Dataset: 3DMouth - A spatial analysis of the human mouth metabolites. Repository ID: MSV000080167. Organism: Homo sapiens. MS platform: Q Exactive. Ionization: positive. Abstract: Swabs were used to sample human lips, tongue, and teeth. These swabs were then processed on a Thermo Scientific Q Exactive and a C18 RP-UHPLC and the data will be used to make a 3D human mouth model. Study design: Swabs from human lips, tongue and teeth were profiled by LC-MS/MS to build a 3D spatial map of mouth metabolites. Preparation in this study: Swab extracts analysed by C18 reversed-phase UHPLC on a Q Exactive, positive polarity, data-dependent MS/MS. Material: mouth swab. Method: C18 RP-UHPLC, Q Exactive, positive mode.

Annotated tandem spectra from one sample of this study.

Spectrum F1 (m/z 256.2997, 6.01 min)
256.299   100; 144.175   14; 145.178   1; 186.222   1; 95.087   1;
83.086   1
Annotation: Composition C17H38N+; not identified further. Likely class: Organonitrogen compounds. Estimated probability 1.00.
Assigned peaks: 256.299 = C17H38N+ precursor | 186.222 = C12H28N+ loss of C5H10 | 144.175 = C9H22N+

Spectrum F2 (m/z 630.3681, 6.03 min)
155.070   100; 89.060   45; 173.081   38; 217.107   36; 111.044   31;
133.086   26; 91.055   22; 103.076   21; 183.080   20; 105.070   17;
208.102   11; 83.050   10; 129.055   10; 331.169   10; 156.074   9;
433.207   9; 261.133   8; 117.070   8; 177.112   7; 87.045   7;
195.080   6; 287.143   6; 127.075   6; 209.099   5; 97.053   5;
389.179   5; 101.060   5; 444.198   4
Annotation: Ion C28H56NO14+, likely [M+NH4]+ of C28H52O14; structure open. Estimated probability 0.99.
Assigned peaks: 331.169 = C23H23O2+ | 287.143 = C21H19O+ | 261.133 = C12H21O6+ | 217.107 = C10H17O5+ | 195.080 = C14H11O+ | 183.080 = C13H11O+ | 177.112 = C8H17O4+ | 133.086 = C6H13O3+ | 129.055 = C6H9O3+ | 127.075 = C7H11O2+ | 117.070 = C9H9+ | 111.044 = C6H7O2+ | 105.070 = C8H9+ | 103.076 = C5H11O2+ | 101.060 = C5H9O2+ | 91.055 = C7H7+ | 89.060 = C4H9O2+ | 87.045 = C4H7O2+ | 83.050 = C5H7O+

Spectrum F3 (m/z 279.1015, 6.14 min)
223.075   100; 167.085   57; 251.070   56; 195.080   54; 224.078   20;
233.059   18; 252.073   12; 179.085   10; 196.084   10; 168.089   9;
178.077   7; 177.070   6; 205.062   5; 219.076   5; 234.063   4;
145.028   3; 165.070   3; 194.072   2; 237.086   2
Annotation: Ion C18H15O3+, likely [M+H]+ of C18H14O3; structure open. Estimated probability 0.97.
Candidates for C18H14O3 [M+H]+, with the chance of each: 0.34 2-ethoxy-3-phenylnaphthalene-1,4-dione, CCOC1=C(c2ccccc2)C(=O)c2ccccc2C1=O | 0.12 2-ethoxy-6-phenylnaphthalene-1,4-dione, CCOC1=CC(=O)c2cc(-c3ccccc3)ccc2C1=O | 0.05 2-(4-ethoxyphenyl)naphthalene-1,4-dione, CCOc1ccc(C2=CC(=O)c3ccccc3C2=O)cc1 | 0.03 2-ethoxy-5-phenylnaphthalene-1,4-dione, CCOC1=CC(=O)c2c(cccc2-c2ccccc2)C1=O | 0.46 other
Assigned peaks: 251.070 = C16H11O3+ loss of C2H4 | 233.059 = C16H9O2+ loss of C2H6O | 223.075 = C15H11O2+ loss of C3H4O | 195.080 = C14H11O+ loss of C4H4O2 | 179.085 = C14H11+ | 177.070 = C14H9+ | 167.085 = C13H11+

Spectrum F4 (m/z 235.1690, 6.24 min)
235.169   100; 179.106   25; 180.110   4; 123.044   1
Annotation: Best structure, with high confidence: 3,5-Ditert-butyl-4-hydroxybenzaldehyde, CC(C)(C)c1cc(C=O)cc(C(C)(C)C)c1O (C15H22O2, [M+H]+). Estimated probability 0.91.
Candidates for C15H22O2 [M+H]+, with the chance of each: 0.91 3,5-Ditert-butyl-4-hydroxybenzaldehyde, CC(C)(C)c1cc(C=O)cc(C(C)(C)C)c1O | 0.05 3,5-Di-tert-butylsalicylaldehyde, CC(C)(C)c1cc(C=O)c(O)c(C(C)(C)C)c1 | 0.04 other
Assigned peaks: 235.169 = C15H23O2+ precursor | 179.106 = C11H15O2+ (piece *c1cc(C=O)cc(C(C)(C)C)c1O) | 123.044 = C7H7O2+

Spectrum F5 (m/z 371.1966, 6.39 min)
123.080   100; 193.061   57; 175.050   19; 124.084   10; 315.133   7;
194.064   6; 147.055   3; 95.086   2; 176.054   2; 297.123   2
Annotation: Ion C21H27N2O4+, likely [M+H]+ of C21H26N2O4; structure open. Likely class: Benzene and substituted derivatives. Estimated probability 0.92.
Assigned peaks: 315.133 = C17H19N2O4+ loss of C4H8 | 193.061 = C9H9N2O3+ | 175.050 = C9H7N2O2+ | 123.080 = C8H11O+

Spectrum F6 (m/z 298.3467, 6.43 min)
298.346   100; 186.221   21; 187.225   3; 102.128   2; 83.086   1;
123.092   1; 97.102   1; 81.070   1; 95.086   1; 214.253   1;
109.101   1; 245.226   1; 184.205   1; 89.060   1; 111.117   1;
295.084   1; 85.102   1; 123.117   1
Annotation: Composition C20H44N+; not identified further. Likely class: Organonitrogen compounds. Estimated probability 0.97.
Assigned peaks: 298.346 = C20H44N+ precursor | 186.221 = C12H28N+ | 102.128 = C6H16N+ | 97.102 = C7H13+ | 83.086 = C6H11+

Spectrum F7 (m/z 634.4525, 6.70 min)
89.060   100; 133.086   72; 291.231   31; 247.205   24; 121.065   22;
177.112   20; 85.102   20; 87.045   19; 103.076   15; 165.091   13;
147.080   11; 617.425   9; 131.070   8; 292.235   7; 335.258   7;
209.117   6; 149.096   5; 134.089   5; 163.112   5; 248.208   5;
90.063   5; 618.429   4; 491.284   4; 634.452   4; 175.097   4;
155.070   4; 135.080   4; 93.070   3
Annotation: [M+NH4]+ of Nonoxynol-9 (C33H60O10); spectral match. C(COCCOCCOCCOCCOCCOCCOCCO)OCCOc1ccc(CCCCCCCCC)cc1. (Benzenoids / Phenol ethers).
Assigned peaks: 634.452 = C33H64NO10+ precursor | 617.425 = C33H61O10+ loss of NH3 | 491.284 = C24H43O10+ (piece *c1ccc(OCCOCCOCCOCCOCCOCCOCCOCCOCCO)cc1) | 335.258 = C21H35O3+ (piece *CCOCCOCCOc1ccc(CCCCCCCCC)cc1) | 291.231 = C19H31O2+ (piece *CCOCCOc1ccc(CCCCCCCCC)cc1) | 247.205 = C17H27O+ (piece *CCOc1ccc(CCCCCCCCC)cc1) | 209.117 = C12H17O3+ | 177.112 = C8H17O4+ (piece *CCOCCOCCOCCO) | 175.097 = C8H15O4+ | 165.091 = C10H13O2+ | 163.112 = C11H15O+ | 149.096 = C10H13O+ | 147.080 = C10H11O+ | 135.080 = C9H11O+ | 133.086 = C6H13O3+ (piece *CCOCCOCCO) | 131.070 = C6H11O3+ | 121.065 = C8H9O+ | 93.070 = C7H9+ | 89.060 = C4H9O2+ (piece *CCOCCO) | 87.045 = C4H7O2+ | 85.102 = C6H13+ (piece *CCCCCC)

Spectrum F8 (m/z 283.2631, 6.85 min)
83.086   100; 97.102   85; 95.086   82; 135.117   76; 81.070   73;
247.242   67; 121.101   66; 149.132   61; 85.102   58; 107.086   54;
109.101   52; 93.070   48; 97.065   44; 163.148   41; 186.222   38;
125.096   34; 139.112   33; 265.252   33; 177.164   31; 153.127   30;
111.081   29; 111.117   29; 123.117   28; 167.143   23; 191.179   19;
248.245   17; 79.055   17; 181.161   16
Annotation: Composition C18H35O2+; not identified further. Estimated probability 1.00.
Assigned peaks: 265.252 = C18H33O+ loss of H2O | 247.242 = C18H31+ loss of 2 H2O | 167.143 = C11H19O+ | 153.127 = C10H17O+ | 149.132 = C11H17+ | 139.112 = C9H15O+ | 135.117 = C10H15+ | 125.096 = C8H13O+ | 123.117 = C9H15+ | 121.101 = C9H13+ | 111.117 = C8H15+ | 111.081 = C7H11O+ | 109.101 = C8H13+ | 107.086 = C8H11+ | 97.102 = C7H13+ | 97.065 = C6H9O+ | 95.086 = C7H11+ | 93.070 = C7H9+ | 85.102 = C6H13+ | 83.086 = C6H11+ | 81.070 = C6H9+ | 79.055 = C6H7+

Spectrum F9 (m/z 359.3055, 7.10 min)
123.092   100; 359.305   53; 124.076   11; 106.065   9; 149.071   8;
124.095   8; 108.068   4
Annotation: Ion C23H39N2O+, likely [M+H]+ of C23H38N2O; structure open. Estimated probability 0.98.
Assigned peaks: 359.305 = C23H39N2O+ precursor | 149.071 = C8H9N2O+ | 124.076 = C7H10NO+ | 123.092 = C7H11N2+ | 106.065 = C7H8N+

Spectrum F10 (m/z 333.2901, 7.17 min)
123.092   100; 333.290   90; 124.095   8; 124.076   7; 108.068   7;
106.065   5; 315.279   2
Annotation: Ion C21H37N2O+, likely [M+H]+ of C21H36N2O; structure open. Likely class: Benzene and substituted derivatives. Estimated probability 1.00.
Candidates for C21H36N2O [M+H]+, with the chance of each: 0.15 N-(3-amino-4-methylphenyl)tetradecanamide, CCCCCCCCCCCCCC(=O)Nc1ccc(C)c(N)c1 | 0.03 CCCCCCCCCCCCCC(=O)Nc1cc(N)ccc1C (in silico) | 0.82 other
Assigned peaks: 333.290 = C21H37N2O+ precursor | 124.076 = C7H10NO+ | 123.092 = C7H11N2+ | 106.065 = C7H8N+

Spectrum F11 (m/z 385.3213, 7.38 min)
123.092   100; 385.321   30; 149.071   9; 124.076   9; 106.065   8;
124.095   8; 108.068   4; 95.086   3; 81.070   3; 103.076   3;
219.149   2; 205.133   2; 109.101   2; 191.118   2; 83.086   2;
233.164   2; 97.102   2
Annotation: Ion C25H41N2O+, likely [M+H]+ of C25H40N2O; structure open. Estimated probability 0.96.
Assigned peaks: 385.321 = C25H41N2O+ precursor | 149.071 = C8H9N2O+ | 124.076 = C7H10NO+ | 123.092 = C7H11N2+ | 106.065 = C7H8N+

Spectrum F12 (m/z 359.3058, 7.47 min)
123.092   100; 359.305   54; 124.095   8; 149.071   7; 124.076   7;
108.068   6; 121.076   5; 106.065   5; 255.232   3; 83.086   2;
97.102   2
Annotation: Ion C23H39N2O+, likely [M+H]+ of C23H38N2O; structure open. Likely class: Benzene and substituted derivatives. Estimated probability 0.98.
Assigned peaks: 359.305 = C23H39N2O+ precursor | 149.071 = C8H9N2O+ | 124.076 = C7H10NO+ | 123.092 = C7H11N2+ | 121.076 = C7H9N2+ | 106.065 = C7H8N+
